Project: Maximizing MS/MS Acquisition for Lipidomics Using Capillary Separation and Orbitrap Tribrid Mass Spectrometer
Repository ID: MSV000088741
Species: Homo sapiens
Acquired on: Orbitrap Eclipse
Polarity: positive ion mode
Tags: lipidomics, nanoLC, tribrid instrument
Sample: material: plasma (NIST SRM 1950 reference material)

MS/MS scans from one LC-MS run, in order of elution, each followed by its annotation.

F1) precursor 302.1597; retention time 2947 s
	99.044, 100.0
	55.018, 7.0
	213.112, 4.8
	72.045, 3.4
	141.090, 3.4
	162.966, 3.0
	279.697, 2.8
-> C14H24NO6+; most likely C14H20O6 as [M+NH4]+. No structure assigned.
Peak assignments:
- 213.112 C11H17O4+ (loss of C3H7NO2)
- 99.044 C5H7O2+
- 55.018 C3H3O+

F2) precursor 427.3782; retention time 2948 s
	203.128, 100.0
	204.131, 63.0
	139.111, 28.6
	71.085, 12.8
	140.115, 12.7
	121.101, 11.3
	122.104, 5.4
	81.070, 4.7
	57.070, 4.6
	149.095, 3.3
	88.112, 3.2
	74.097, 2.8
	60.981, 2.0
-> C26H51O4+; most likely C26H50O4 as [M+H]+. No structure assigned. Class: Fatty Acyls.
Possible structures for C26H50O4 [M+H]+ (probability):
- bis (2ethylhexyl) sebacate, CCCCC(CC)COC(=O)CCCCCCCCC(=O)OCC(CC)CCCC (0.30)
- Dioctyl sebacate, CCCCCCCCOC(=O)CCCCCCCCC(=O)OCCCCCCCC (0.18)
- bis(6-methylheptyl) decanedioate, CC(C)CCCCCOC(=O)CCCCCCCCC(=O)OCCCCCC(C)C (0.05)
- bis(2-ethylhexyl) 2-ethyloctanedioate, CCCCC(CC)COC(=O)CCCCCC(CC)C(=O)OCC(CC)CCCC (0.04)
- none of these (0.43)
Peak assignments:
- 203.128 C10H19O4+
- 139.111 C9H15O+
- 121.101 C9H13+
- 81.070 C6H9+
- 71.085 C5H11+
- 57.070 C4H9+

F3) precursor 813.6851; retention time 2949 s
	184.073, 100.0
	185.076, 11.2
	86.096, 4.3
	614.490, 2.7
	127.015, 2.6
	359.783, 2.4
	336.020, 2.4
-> Level 3: SM 42:2;O2 | C47H93N2O6P | [M+H]+. Only the total of carbons and double bonds is known.
Peak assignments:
- 184.073 C5H15NO4P+
- 86.096 C5H12N+

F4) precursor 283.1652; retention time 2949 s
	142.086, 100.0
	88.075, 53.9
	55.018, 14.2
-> Tentative composition C14H23N2O4+.
Peak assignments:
- 142.086 C7H12NO2+ (loss of C7H11NO2)
- 88.075 C4H10NO+ (loss of C10H13NO3)
- 55.018 C3H3O+

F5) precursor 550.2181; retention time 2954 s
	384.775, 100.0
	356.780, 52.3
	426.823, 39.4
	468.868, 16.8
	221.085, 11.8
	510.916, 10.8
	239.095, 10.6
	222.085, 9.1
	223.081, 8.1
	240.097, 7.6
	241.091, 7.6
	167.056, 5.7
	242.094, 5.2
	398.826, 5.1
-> Unassigned.

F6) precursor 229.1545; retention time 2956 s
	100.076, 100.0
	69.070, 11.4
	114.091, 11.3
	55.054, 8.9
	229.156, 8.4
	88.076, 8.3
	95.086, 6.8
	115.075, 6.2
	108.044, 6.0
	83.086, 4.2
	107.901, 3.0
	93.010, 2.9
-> Tentative composition C11H21N2O3+.
Peak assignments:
- 229.156 precursor
- 115.075 C6H11O2+ (loss of C5H10N2O)
- 114.091 C6H12NO+ (loss of C5H9NO2)
- 108.044 C6H6NO+ (loss of C5H15NO2)
- 100.076 C5H10NO+ (loss of C6H11NO2)
- 95.086 C7H11+ (loss of C4H10N2O3)
- 88.076 C4H10NO+ (loss of C7H11NO2)
- 83.086 C6H11+ (loss of C5H10N2O3)
- 69.070 C5H9+ (loss of C6H12N2O3)
- 55.054 C4H7+ (loss of C7H14N2O3)

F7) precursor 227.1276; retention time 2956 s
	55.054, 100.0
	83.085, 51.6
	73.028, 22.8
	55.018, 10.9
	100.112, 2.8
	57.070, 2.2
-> C12H19O4+; most likely C12H18O4 as [M+H]+. No structure assigned.
Possible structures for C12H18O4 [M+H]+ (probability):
- 1,6-Bis(acryloyloxy)hexane, C=CC(=O)OCCCCCCOC(=O)C=C (0.49)
- (3-methyl-5-prop-2-enoyloxypentyl) prop-2-enoate, C=CC(=O)OCCC(C)CCOC(=O)C=C (0.07)
- 2-prop-2-enoyloxyhexyl prop-2-enoate, C=CC(=O)OCC(CCCC)OC(=O)C=C (0.04)
- 5-prop-2-enoyloxyhexyl prop-2-enoate, C=CC(=O)OCCCCC(C)OC(=O)C=C (0.04)
- none of these (0.36)
Peak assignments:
- 83.085 C6H11+ (loss of C6H8O4)
- 73.028 C3H5O2+ (loss of C9H14O2)
- 55.054 C4H7+ (loss of C8H12O4)
- 55.018 C3H3O+ (loss of C9H16O3)

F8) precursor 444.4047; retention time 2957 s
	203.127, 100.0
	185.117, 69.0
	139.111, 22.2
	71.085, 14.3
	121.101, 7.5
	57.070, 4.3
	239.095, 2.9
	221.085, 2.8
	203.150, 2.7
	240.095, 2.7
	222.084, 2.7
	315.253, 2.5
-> Composition C26H54NO4+; not identified further. Class: Fatty Acyls.
Peak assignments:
- 203.127 C10H19O4+
- 185.117 C10H17O3+
- 139.111 C9H15O+
- 121.101 C9H13+
- 71.085 C5H11+
- 57.070 C4H9+

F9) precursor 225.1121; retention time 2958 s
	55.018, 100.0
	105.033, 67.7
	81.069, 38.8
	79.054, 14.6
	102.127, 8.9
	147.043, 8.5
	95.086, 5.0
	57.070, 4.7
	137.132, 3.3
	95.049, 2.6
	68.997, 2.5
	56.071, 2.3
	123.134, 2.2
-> Composition C12H17O4+; not identified further.
Peak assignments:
- 147.043 C9H7O2+ (loss of C3H10O2)
- 105.033 C7H5O+ (loss of C5H12O3)
- 95.086 C7H11+ (loss of C5H6O4)
- 81.069 C6H9+ (loss of C6H8O4)
- 79.054 C6H7+ (loss of C6H10O4)
- 57.070 C4H9+ (loss of C8H8O4)
- 55.018 C3H3O+ (loss of C9H14O3)

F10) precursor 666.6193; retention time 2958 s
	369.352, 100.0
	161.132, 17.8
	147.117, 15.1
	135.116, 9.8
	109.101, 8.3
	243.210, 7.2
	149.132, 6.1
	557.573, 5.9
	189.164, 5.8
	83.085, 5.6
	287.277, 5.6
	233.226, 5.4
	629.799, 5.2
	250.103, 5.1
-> Fragments are those of a cholesteryl ester. Mass fits CE 18:2, C45H76O2, as [M+NH4]+.
Peak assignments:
- 243.210 C18H27+
- 233.226 C17H29+
- 189.164 C14H21+
- 161.132 C12H17+
- 149.132 C11H17+
- 147.117 C11H15+
- 135.116 C10H15+
- 109.101 C8H13+
- 83.085 C6H11+

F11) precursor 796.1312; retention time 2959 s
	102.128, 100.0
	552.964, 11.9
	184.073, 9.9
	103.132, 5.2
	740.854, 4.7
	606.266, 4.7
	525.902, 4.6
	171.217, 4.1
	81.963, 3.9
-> Not annotated.

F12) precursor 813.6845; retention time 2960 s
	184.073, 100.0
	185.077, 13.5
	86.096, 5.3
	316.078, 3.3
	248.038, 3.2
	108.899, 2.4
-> SM 42:2;O2, C47H93N2O6P, [M+H]+; sphingomyelin by its class-specific fragments.
Peak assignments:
- 184.073 C5H15NO4P+
- 86.096 C5H12N+

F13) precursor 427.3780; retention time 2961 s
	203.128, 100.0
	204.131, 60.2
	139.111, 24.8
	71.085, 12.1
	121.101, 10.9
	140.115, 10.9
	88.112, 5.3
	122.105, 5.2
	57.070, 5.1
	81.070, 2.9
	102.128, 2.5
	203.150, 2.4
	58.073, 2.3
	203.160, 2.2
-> C26H51O4+; most likely C26H50O4 as [M+H]+. No structure assigned. Class: Fatty Acyls.
Possible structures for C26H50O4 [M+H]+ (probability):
- bis (2ethylhexyl) sebacate, CCCCC(CC)COC(=O)CCCCCCCCC(=O)OCC(CC)CCCC (0.30)
- Dioctyl sebacate, CCCCCCCCOC(=O)CCCCCCCCC(=O)OCCCCCCCC (0.18)
- bis(6-methylheptyl) decanedioate, CC(C)CCCCCOC(=O)CCCCCCCCC(=O)OCCCCCC(C)C (0.05)
- bis(2-ethylhexyl) 2-ethyloctanedioate, CCCCC(CC)COC(=O)CCCCCC(CC)C(=O)OCC(CC)CCCC (0.04)
- none of these (0.43)
Peak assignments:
- 203.128 C10H19O4+
- 139.111 C9H15O+
- 121.101 C9H13+
- 71.085 C5H11+
- 57.070 C4H9+

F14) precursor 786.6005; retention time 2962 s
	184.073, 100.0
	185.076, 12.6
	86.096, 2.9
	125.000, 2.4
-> Level 3: PC 36:2 | C44H84NO8P | [M+H]+. Sum composition; the individual chains are not resolved.
Peak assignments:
- 184.073 C5H15NO4P+

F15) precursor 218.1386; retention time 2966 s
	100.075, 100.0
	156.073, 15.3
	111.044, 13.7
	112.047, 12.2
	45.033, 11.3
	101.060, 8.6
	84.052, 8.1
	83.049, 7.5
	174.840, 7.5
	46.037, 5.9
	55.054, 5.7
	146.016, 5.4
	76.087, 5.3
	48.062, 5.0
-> Composition C10H20NO4+; not identified further.
Peak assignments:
- 111.044 C6H7O2+ (loss of C4H13NO2)
- 101.060 C5H9O2+ (loss of C5H11NO2)
- 100.075 C5H10NO+ (loss of C5H10O3)
- 83.049 C5H7O+ (loss of C5H13NO3)
- 55.054 C4H7+ (loss of C6H13NO4)
- 45.033 C2H5O+ (loss of C8H15NO3)

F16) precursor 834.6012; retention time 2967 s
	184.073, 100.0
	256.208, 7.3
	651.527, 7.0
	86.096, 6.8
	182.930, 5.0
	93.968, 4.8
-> Level 3: PC 40:6 | C48H84NO8P | [M+H]+.
Peak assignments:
- 184.073 C5H15NO4P+
- 86.096 C5H12N+

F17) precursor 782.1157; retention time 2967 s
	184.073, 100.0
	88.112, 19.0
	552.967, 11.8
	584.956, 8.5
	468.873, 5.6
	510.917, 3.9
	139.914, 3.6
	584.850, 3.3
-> No confident match or formula.

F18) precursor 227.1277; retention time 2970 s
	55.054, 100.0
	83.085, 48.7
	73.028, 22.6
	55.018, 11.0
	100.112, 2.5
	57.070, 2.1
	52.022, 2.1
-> C12H19O4+; most likely C12H18O4 as [M+H]+. No structure assigned.
Possible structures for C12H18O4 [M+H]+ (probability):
- 1,6-Bis(acryloyloxy)hexane, C=CC(=O)OCCCCCCOC(=O)C=C (0.49)
- (3-methyl-5-prop-2-enoyloxypentyl) prop-2-enoate, C=CC(=O)OCCC(C)CCOC(=O)C=C (0.07)
- 2-prop-2-enoyloxyhexyl prop-2-enoate, C=CC(=O)OCC(CCCC)OC(=O)C=C (0.04)
- 5-prop-2-enoyloxyhexyl prop-2-enoate, C=CC(=O)OCCCCC(C)OC(=O)C=C (0.04)
- none of these (0.36)
Peak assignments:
- 83.085 C6H11+ (loss of C6H8O4)
- 73.028 C3H5O2+ (loss of C9H14O2)
- 55.054 C4H7+ (loss of C8H12O4)
- 55.018 C3H3O+ (loss of C9H16O3)

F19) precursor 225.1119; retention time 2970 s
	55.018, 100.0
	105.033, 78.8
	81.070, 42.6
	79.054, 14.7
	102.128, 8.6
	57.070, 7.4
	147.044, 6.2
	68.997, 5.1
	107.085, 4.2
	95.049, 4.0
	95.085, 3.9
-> Composition C12H17O4+; not identified further.
Peak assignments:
- 147.044 C9H7O2+ (loss of C3H10O2)
- 107.085 C8H11+ (loss of C4H6O4)
- 105.033 C7H5O+ (loss of C5H12O3)
- 81.070 C6H9+ (loss of C6H8O4)
- 79.054 C6H7+ (loss of C6H10O4)
- 68.997 C3HO2+ (loss of C9H16O2)
- 57.070 C4H9+ (loss of C8H8O4)
- 55.018 C3H3O+ (loss of C9H14O3)

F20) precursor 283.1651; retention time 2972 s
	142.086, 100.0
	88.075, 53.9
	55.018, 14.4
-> Tentative composition C14H23N2O4+.
Peak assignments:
- 142.086 C7H12NO2+ (loss of C7H11NO2)
- 88.075 C4H10NO+ (loss of C10H13NO3)
- 55.018 C3H3O+

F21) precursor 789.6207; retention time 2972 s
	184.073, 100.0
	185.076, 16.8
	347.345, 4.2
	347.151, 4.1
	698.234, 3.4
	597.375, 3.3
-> Unknown.

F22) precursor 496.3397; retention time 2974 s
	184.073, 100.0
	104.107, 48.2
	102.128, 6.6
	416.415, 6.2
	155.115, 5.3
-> Lipid: LPC 16:0 (C24H50NO7P, [M+H]+).
Peak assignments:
- 184.073 C5H15NO4P+
- 104.107 C5H14NO+
- 102.128 C6H16N+

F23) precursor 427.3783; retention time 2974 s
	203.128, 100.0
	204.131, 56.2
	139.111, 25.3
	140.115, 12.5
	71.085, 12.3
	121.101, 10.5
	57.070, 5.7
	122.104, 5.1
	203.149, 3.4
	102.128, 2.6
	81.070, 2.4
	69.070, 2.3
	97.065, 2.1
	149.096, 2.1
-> C26H51O4+; most likely C26H50O4 as [M+H]+. No structure assigned. Class: Fatty Acyls.
Possible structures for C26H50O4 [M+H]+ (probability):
- bis (2ethylhexyl) sebacate, CCCCC(CC)COC(=O)CCCCCCCCC(=O)OCC(CC)CCCC (0.30)
- Dioctyl sebacate, CCCCCCCCOC(=O)CCCCCCCCC(=O)OCCCCCCCC (0.18)
- bis(6-methylheptyl) decanedioate, CC(C)CCCCCOC(=O)CCCCCCCCC(=O)OCCCCCC(C)C (0.05)
- bis(2-ethylhexyl) 2-ethyloctanedioate, CCCCC(CC)COC(=O)CCCCCC(CC)C(=O)OCC(CC)CCCC (0.04)
- none of these (0.43)
Peak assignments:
- 203.128 C10H19O4+
- 139.111 C9H15O+
- 121.101 C9H13+
- 71.085 C5H11+
- 57.070 C4H9+

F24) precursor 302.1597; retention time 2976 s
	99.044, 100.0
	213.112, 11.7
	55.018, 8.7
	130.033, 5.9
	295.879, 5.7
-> C14H24NO6+; most likely C14H20O6 as [M+NH4]+. No structure assigned.
Peak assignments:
- 213.112 C11H17O4+ (loss of C3H7NO2)
- 99.044 C5H7O2+
- 55.018 C3H3O+

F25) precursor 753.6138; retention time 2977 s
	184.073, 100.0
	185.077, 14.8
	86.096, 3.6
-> No confident match or formula.

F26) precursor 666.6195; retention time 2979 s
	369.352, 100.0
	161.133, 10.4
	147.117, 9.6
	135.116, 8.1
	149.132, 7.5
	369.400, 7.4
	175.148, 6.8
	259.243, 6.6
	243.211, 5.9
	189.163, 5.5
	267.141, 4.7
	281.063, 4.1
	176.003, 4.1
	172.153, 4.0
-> cholesteryl ester; CE 18:2; C45H76O2; [M+NH4]+.
Peak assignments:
- 369.352 C27H45+
- 243.211 C18H27+
- 189.163 C14H21+
- 175.148 C13H19+
- 161.133 C12H17+
- 149.132 C11H17+
- 147.117 C11H15+
- 135.116 C10H15+

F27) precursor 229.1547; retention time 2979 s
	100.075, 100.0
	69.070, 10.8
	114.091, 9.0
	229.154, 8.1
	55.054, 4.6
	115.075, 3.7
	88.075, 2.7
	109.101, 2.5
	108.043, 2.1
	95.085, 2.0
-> Tentative composition C11H21N2O3+.
Peak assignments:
- 229.154 precursor
- 114.091 C6H12NO+ (loss of C5H9NO2)
- 100.075 C5H10NO+ (loss of C6H11NO2)
- 69.070 C5H9+ (loss of C6H12N2O3)
- 55.054 C4H7+ (loss of C7H14N2O3)

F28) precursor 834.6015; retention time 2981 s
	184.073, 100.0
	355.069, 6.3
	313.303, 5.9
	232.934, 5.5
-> C48H85NO8P+; most likely C48H84NO8P as [M+H]+. No structure assigned. Class: Glycerophospholipids.
Peak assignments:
- 184.073 C5H15NO4P+

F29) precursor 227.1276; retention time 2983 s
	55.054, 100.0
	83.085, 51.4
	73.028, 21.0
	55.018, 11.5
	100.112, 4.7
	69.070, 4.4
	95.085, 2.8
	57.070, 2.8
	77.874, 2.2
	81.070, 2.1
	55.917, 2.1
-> C12H19O4+; most likely C12H18O4 as [M+H]+. No structure assigned.
Possible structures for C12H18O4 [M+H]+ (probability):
- 1,6-Bis(acryloyloxy)hexane, C=CC(=O)OCCCCCCOC(=O)C=C (0.49)
- (3-methyl-5-prop-2-enoyloxypentyl) prop-2-enoate, C=CC(=O)OCCC(C)CCOC(=O)C=C (0.07)
- 2-prop-2-enoyloxyhexyl prop-2-enoate, C=CC(=O)OCC(CCCC)OC(=O)C=C (0.04)
- 5-prop-2-enoyloxyhexyl prop-2-enoate, C=CC(=O)OCCCCC(C)OC(=O)C=C (0.04)
- none of these (0.36)
Peak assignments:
- 83.085 C6H11+ (loss of C6H8O4)
- 73.028 C3H5O2+ (loss of C9H14O2)
- 69.070 C5H9+ (loss of C7H10O4)
- 55.054 C4H7+ (loss of C8H12O4)
- 55.018 C3H3O+ (loss of C9H16O3)

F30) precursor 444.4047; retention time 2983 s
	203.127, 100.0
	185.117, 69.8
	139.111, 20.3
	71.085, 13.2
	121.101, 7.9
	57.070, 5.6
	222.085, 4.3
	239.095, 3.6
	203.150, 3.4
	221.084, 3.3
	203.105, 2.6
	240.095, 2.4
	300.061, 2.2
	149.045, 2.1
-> C26H54NO4+; most likely C26H50O4 as [M+NH4]+. No structure assigned. Class: Fatty Acyls.
Possible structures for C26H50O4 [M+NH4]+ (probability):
- bis (2ethylhexyl) sebacate, CCCCC(CC)COC(=O)CCCCCCCCC(=O)OCC(CC)CCCC (0.22)
- Dioctyl sebacate, CCCCCCCCOC(=O)CCCCCCCCC(=O)OCCCCCCCC (0.08)
- none of these (0.70)
Peak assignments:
- 203.127 C10H19O4+
- 185.117 C10H17O3+
- 139.111 C9H15O+
- 121.101 C9H13+
- 71.085 C5H11+
- 57.070 C4H9+

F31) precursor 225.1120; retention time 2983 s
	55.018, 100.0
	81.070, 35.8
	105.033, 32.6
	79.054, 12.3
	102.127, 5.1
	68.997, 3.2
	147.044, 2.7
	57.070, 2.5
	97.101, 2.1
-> Composition C12H17O4+; not identified further.
Peak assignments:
- 105.033 C7H5O+ (loss of C5H12O3)
- 81.070 C6H9+ (loss of C6H8O4)
- 79.054 C6H7+ (loss of C6H10O4)
- 55.018 C3H3O+ (loss of C9H14O3)

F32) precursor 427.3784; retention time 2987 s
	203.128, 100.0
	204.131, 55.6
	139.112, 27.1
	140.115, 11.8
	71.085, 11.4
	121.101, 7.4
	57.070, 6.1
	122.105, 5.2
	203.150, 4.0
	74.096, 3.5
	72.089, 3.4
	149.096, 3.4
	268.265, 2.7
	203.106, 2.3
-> C26H51O4+; most likely C26H50O4 as [M+H]+. No structure assigned. Class: Fatty Acyls.
Possible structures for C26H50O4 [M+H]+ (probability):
- bis (2ethylhexyl) sebacate, CCCCC(CC)COC(=O)CCCCCCCCC(=O)OCC(CC)CCCC (0.30)
- Dioctyl sebacate, CCCCCCCCOC(=O)CCCCCCCCC(=O)OCCCCCCCC (0.18)
- bis(6-methylheptyl) decanedioate, CC(C)CCCCCOC(=O)CCCCCCCCC(=O)OCCCCCC(C)C (0.05)
- bis(2-ethylhexyl) 2-ethyloctanedioate, CCCCC(CC)COC(=O)CCCCCC(CC)C(=O)OCC(CC)CCCC (0.04)
- none of these (0.43)
Peak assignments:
- 203.128 C10H19O4+
- 139.112 C9H15O+
- 121.101 C9H13+
- 71.085 C5H11+
- 57.070 C4H9+

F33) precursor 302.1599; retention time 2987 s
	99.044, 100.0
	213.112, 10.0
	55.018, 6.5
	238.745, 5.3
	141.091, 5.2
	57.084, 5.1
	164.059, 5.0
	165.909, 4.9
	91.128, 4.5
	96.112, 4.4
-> C14H24NO6+; most likely C14H20O6 as [M+NH4]+. No structure assigned.
Peak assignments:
- 213.112 C11H17O4+ (loss of C3H7NO2)
- 141.091 C8H13O2+ (loss of C6H11NO4)
- 99.044 C5H7O2+
- 55.018 C3H3O+
